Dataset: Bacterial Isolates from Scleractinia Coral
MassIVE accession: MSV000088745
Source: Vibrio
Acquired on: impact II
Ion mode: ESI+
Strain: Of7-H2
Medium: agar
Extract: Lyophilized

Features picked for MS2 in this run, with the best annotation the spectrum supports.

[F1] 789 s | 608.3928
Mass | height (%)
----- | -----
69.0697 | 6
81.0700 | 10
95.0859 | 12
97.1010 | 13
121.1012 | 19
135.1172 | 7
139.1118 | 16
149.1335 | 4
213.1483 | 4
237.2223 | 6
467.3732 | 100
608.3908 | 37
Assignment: Composition C30H59NO9P+; not identified further. Class: Glycerophospholipids. Estimated probability 0.95.
Peaks: 69.0697: C5H9+; 81.0700: C6H9+; 95.0859: C7H11+; 97.1010: C7H13+; 121.1012: C9H13+; 135.1172: C10H15+; 139.1118: C9H15O+; 213.1483: C12H21O3+; 467.3732: C28H51O5+ (loss of C2H8NO4P); 608.3908: C30H59NO9P+ (precursor)

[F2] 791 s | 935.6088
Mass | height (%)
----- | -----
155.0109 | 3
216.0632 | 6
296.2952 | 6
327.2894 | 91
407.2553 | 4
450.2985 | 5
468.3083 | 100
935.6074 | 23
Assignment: Composition C44H93N2O14P2+; not identified further. Class: Glycerophospholipids. Estimated probability 0.96.
Peaks: 216.0632: C5H15NO6P+; 296.2952: C19H38NO+; 327.2894: C20H39O3+; 468.3083: C22H47NO7P+; 935.6074: C44H93N2O14P2+ (precursor)

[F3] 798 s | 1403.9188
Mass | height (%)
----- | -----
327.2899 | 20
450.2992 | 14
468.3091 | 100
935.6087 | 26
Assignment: Unknown.

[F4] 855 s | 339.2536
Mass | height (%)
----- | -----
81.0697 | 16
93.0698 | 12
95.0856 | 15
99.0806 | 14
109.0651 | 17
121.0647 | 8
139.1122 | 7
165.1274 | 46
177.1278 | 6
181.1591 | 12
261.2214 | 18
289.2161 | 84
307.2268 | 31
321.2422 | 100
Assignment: Ion C20H35O4+, likely [M+H]+ of C20H34O4; structure open. Estimated probability 0.96.
Peaks: 81.0697: C6H9+; 93.0698: C7H9+; 95.0856: C7H11+; 99.0806: C6H11O+; 109.0651: C7H9O+; 121.0647: C8H9O+; 139.1122: C9H15O+; 165.1274: C11H17O+ (loss of C9H18O3); 177.1278: C12H17O+ (loss of C8H18O3); 181.1591: C12H21O+ (loss of C8H14O3); 261.2214: C18H29O+ (loss of C2H6O3); 289.2161: C19H29O2+ (loss of CH6O2); 307.2268: C19H31O3+ (loss of CH4O); 321.2422: C20H33O3+ (loss of H2O)

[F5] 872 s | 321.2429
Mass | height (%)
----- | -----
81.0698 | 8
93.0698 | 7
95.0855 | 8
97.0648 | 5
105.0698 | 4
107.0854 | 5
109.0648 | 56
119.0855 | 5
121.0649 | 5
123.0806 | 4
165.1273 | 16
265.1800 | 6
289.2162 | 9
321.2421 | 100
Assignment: Ion C20H33O3+, likely [M+H]+ of C20H32O3; structure open. Estimated probability 0.83.
Peaks: 81.0698: C6H9+; 93.0698: C7H9+; 95.0855: C7H11+; 97.0648: C6H9O+; 105.0698: C8H9+; 107.0854: C8H11+; 109.0648: C7H9O+; 119.0855: C9H11+; 121.0649: C8H9O+; 123.0806: C8H11O+ (loss of C12H22O2); 165.1273: C11H17O+ (loss of C9H16O2); 265.1800: C16H25O3+ (loss of C4H8); 289.2162: C19H29O2+ (loss of CH4O); 321.2421: C20H33O3+ (precursor)

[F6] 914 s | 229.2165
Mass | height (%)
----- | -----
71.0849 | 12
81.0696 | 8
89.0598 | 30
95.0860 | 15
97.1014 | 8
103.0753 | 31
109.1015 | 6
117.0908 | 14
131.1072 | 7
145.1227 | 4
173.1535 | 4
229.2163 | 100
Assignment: Ion C14H29O2+, likely [M+H]+ of C14H28O2; structure open. Class: Fatty Acyls. Estimated probability 0.96.
Candidates for C14H28O2 [M+H]+, with the chance of each: 0.08 Ethyl dodecanoate, CCCCCCCCCCCC(=O)OCC; 0.07 Myristic acid, CCCCCCCCCCCCCC(=O)O; 0.85 something else
Peaks: 71.0849: C5H11+ (loss of C9H18O2); 81.0696: C6H9+ (loss of C8H20O2); 95.0860: C7H11+ (loss of C7H18O2); 97.1014: C7H13+ (loss of C7H16O2); 103.0753: C5H11O2+ (loss of C9H18); 109.1015: C8H13+ (loss of C6H16O2); 117.0908: C6H13O2+ (loss of C8H16); 131.1072: C7H15O2+ (loss of C7H14); 145.1227: C8H17O2+ (loss of C6H12); 173.1535: C10H21O2+ (loss of C4H8); 229.2163: C14H29O2+ (precursor)

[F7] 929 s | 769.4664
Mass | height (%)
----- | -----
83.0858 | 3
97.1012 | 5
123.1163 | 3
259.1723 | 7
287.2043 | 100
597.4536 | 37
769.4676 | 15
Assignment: Not annotated.

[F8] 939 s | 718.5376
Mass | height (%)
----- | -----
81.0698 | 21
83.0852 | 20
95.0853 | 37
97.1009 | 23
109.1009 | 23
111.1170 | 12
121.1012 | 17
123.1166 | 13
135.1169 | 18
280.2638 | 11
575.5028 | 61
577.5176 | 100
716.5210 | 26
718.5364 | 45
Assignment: PE 34:1, C39H76NO8P, [M+H]+; phosphatidylethanolamine by its class-specific fragments.
Peaks: 81.0698: C6H9+; 83.0852: C6H11+; 95.0853: C7H11+; 97.1009: C7H13+; 109.1009: C8H13+; 111.1170: C8H15+; 121.1012: C9H13+; 123.1166: C9H15+; 135.1169: C10H15+; 280.2638: C18H34NO+; 575.5028: C37H67O4+ (loss of C2H10NO4P); 577.5176: C37H69O4+ (loss of C2H8NO4P); 718.5364: C39H77NO8P+ (precursor)
